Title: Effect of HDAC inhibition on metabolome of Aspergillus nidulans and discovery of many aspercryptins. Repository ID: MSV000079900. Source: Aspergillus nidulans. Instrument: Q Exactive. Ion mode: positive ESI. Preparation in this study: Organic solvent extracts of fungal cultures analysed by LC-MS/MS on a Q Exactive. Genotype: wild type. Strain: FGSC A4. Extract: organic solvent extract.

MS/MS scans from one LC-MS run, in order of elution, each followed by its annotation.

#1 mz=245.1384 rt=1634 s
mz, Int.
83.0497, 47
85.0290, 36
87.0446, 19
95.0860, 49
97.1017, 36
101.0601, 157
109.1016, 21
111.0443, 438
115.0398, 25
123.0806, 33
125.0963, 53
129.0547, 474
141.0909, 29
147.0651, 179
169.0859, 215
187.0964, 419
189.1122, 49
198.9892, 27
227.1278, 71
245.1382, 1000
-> Ion formula C12H21O5+; adduct and structure open. Confidence 0.99.
Peak assignments: 83.0497 C5H7O+; 85.0290 C4H5O2+; 87.0446 C4H7O2+; 95.0860 C7H11+; 97.1017 C7H13+; 101.0601 C5H9O2+; 109.1016 C8H13+; 111.0443 C6H7O2+; 115.0398 C5H7O3+; 123.0806 C8H11O+; 125.0963 C8H13O+; 129.0547 C6H9O3+; 141.0909 C8H13O2+; 147.0651 C6H11O4+ (C6H10O lost); 169.0859 C9H13O3+ (C3H8O2 lost); 187.0964 C9H15O4+ (C3H6O lost); 189.1122 C9H17O4+ (C3H4O lost); 227.1278 C12H19O4+ (H2O lost); 245.1382 precursor

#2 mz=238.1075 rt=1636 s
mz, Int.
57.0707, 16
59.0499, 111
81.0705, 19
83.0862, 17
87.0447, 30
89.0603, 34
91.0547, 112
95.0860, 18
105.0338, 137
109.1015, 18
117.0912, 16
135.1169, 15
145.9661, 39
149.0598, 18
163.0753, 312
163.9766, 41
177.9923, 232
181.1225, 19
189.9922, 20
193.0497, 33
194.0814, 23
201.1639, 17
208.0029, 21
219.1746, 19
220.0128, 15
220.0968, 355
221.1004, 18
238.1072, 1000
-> Ion formula C12H16NO4+; adduct and structure open. Confidence 1.00.
Peak assignments: 57.0707 C4H9+; 59.0499 C3H7O+; 81.0705 C6H9+; 83.0862 C6H11+; 87.0447 C4H7O2+; 89.0603 C4H9O2+; 91.0547 C7H7+; 95.0860 C7H11+; 105.0338 C7H5O+; 109.1015 C8H13+; 117.0912 C6H13O2+; 135.1169 C10H15+; 149.0598 C9H9O2+ (C3H7NO2 lost); 163.0753 C10H11O2+ (C2H5NO2 lost); 193.0497 C10H9O4+ (C2H7N lost); 194.0814 C10H12NO3+ (C2H4O lost); 220.0968 C12H14NO3+ (H2O lost); 238.1072 precursor

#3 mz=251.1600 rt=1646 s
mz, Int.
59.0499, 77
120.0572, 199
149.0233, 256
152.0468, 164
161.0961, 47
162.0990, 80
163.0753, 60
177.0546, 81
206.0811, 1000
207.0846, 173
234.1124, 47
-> No annotation.

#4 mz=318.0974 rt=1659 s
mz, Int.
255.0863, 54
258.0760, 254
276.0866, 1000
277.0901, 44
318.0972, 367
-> Tentative composition C16H16NO6+. Confidence 0.65.
Peak assignments: 258.0760 C14H12NO4+ (C2H4O2 lost); 276.0866 C14H14NO5+ (C2H2O lost); 318.0972 precursor

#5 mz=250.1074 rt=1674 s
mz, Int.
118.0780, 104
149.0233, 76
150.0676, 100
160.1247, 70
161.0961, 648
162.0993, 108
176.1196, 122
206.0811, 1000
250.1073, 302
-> Tentative composition C13H16NO4+. Confidence 0.51.
Peak assignments: 118.0780 C9H10+•; 149.0233 C8H5O3+; 161.0961 C11H13O+ (C2H3NO3 lost); 176.1196 C12H16O+•; 206.0811 C11H12NO3+ (C2H4O lost); 250.1073 precursor
